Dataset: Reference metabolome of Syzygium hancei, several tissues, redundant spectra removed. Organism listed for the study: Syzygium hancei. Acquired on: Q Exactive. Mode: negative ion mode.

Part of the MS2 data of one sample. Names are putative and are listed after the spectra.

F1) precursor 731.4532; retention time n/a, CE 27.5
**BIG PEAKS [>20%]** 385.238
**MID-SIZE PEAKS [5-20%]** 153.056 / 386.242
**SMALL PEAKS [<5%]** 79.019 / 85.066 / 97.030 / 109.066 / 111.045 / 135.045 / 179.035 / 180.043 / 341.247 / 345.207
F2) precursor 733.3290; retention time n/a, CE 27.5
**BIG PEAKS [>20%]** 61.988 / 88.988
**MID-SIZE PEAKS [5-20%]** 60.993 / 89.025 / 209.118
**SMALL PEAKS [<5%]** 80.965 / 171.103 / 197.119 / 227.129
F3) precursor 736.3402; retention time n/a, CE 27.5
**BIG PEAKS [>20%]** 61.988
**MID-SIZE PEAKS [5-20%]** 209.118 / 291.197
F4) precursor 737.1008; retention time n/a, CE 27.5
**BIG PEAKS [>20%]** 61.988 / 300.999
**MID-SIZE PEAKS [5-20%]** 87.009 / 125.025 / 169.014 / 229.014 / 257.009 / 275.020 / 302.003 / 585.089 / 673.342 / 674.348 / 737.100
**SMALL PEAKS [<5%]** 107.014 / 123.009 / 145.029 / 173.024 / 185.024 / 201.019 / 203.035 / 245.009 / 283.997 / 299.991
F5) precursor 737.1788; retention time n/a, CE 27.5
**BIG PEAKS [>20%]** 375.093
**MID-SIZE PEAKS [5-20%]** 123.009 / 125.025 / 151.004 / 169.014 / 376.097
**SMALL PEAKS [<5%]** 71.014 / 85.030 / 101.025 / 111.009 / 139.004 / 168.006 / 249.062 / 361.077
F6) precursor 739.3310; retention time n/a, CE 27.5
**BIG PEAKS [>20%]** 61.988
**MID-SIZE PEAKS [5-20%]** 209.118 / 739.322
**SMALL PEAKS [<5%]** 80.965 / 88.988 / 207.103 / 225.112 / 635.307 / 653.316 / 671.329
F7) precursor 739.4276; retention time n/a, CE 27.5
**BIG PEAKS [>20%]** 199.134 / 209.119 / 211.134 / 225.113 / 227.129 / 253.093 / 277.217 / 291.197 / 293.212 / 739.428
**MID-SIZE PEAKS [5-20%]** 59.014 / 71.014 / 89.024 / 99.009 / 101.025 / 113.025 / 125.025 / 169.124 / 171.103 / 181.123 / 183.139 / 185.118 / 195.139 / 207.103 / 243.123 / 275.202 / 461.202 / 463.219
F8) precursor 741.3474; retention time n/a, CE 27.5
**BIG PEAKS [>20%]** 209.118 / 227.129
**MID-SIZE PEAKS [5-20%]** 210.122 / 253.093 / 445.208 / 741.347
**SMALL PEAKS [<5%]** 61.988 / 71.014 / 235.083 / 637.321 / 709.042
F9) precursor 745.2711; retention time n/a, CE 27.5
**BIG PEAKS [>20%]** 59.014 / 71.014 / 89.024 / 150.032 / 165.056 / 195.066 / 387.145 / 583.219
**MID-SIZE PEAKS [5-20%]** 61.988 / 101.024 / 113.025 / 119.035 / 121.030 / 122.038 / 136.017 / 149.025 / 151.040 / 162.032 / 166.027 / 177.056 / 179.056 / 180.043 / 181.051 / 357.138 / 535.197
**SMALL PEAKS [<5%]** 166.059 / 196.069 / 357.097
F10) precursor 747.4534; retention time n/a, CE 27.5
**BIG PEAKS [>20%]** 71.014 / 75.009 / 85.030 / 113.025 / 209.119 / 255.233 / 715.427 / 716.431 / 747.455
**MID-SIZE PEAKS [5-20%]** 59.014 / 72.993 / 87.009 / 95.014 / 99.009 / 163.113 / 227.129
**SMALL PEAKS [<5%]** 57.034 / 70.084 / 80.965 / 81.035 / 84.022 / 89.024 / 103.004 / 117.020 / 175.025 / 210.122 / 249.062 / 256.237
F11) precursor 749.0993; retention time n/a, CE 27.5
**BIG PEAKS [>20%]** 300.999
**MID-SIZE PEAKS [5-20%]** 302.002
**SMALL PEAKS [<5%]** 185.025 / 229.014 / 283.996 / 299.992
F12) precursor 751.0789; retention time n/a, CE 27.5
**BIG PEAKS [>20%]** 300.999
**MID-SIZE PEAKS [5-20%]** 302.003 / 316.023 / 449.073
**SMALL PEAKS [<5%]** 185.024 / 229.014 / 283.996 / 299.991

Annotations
F1 (731.4532): No confident match or formula.
F2 (733.3290): Not annotated.
F3 (736.3402): Formula only (level 4): ion C33H54NO17-; adduct uncertain.
Annotated peaks: 209.118 = C12H17O3-; 291.197 = C18H27O3-
F4 (737.1008): Ion formula C34H25O19-; adduct and structure open. Class: Tannins. Estimated probability 0.99.
Annotated peaks: 87.009 = C3H3O3-; 125.025 = C6H5O3-; 169.014 = C7H5O5-; 275.020 = C13H7O7-; 585.089 = C27H21O15-; 737.100 = C34H25O19- precursor
F5 (737.1788): Best formula C29H38O22 as [M-H]-; not identified further.
Annotated peaks: 125.025 = C6H5O3-; 169.014 = C7H5O5-; 375.093 = C15H19O11-
F6 (739.3310): Not annotated.
F7 (739.4276): Level 4: C39H63O13-.
Annotated peaks: 59.014 = C2H3O2-; 71.014 = C3H3O2-; 89.024 = C3H5O3-; 99.009 = C4H3O3-; 101.025 = C4H5O3-; 113.025 = C5H5O3-; 125.025 = C6H5O3-; 169.124 = C10H17O2-; 171.103 = C9H15O3-; 181.123 = C11H17O2-; 183.139 = C11H19O2-; 185.118 = C10H17O3-; 195.139 = C12H19O2-; 199.134 = C11H19O3-; 207.103 = C12H15O3-; 209.119 = C12H17O3-; 211.134 = C12H19O3-; 225.113 = C12H17O4-; 227.129 = C12H19O4-; 253.093 = C9H17O8-; 275.202 = C18H27O2-; 277.217 = C18H29O2-; 291.197 = C18H27O3-; 293.212 = C18H29O3-; 463.219 = C21H35O11-; 739.428 = C39H63O13- precursor
F8 (741.3474): Unassigned.
F9 (745.2711): Likely formula C37H46O16 ([M-H]-, ion C37H45O16-). Class: Lignan glycosides.
Annotated peaks: 59.014 = C2H3O2-; 71.014 = C3H3O2-; 89.024 = C3H5O3-; 101.024 = C4H5O3-; 113.025 = C5H5O3-; 119.035 = C4H7O4-; 121.030 = C7H5O2-; 122.038 = C7H6O2-•; 136.017 = C7H4O3-•; 149.025 = C8H5O3-; 150.032 = C8H6O3-•; 151.040 = C8H7O3-; 162.032 = C9H6O3-•; 165.056 = C9H9O3-; 166.027 = C8H6O4-•; 177.056 = C10H9O3-; 179.056 = C6H11O6-; 181.051 = C9H9O4-; 195.066 = C10H11O4-; 387.145 = C21H23O7-; 535.197 = C30H31O9-; 583.219 = C31H35O11-
F10 (747.4534): Likely formula C38H68O14 ([M-H]-, ion C38H67O14-).
Annotated peaks: 59.014 = C2H3O2-; 71.014 = C3H3O2-; 72.993 = C2HO3-; 75.009 = C2H3O3-; 85.030 = C4H5O2-; 87.009 = C3H3O3-; 95.014 = C5H3O2-; 99.009 = C4H3O3-; 113.025 = C5H5O3-; 163.113 = C11H15O-; 209.119 = C12H17O3-; 227.129 = C12H19O4-; 255.233 = C16H31O2-; 715.427 = C37H63O13- (loss of CH4O); 747.455 = C38H67O14- precursor
F11 (749.0993): Likely formula C35H26O19 ([M-H]-, ion C35H25O19-).
F12 (751.0789): Likely formula C34H24O20 ([M-H]-, ion C34H23O20-). Class: Tannins.
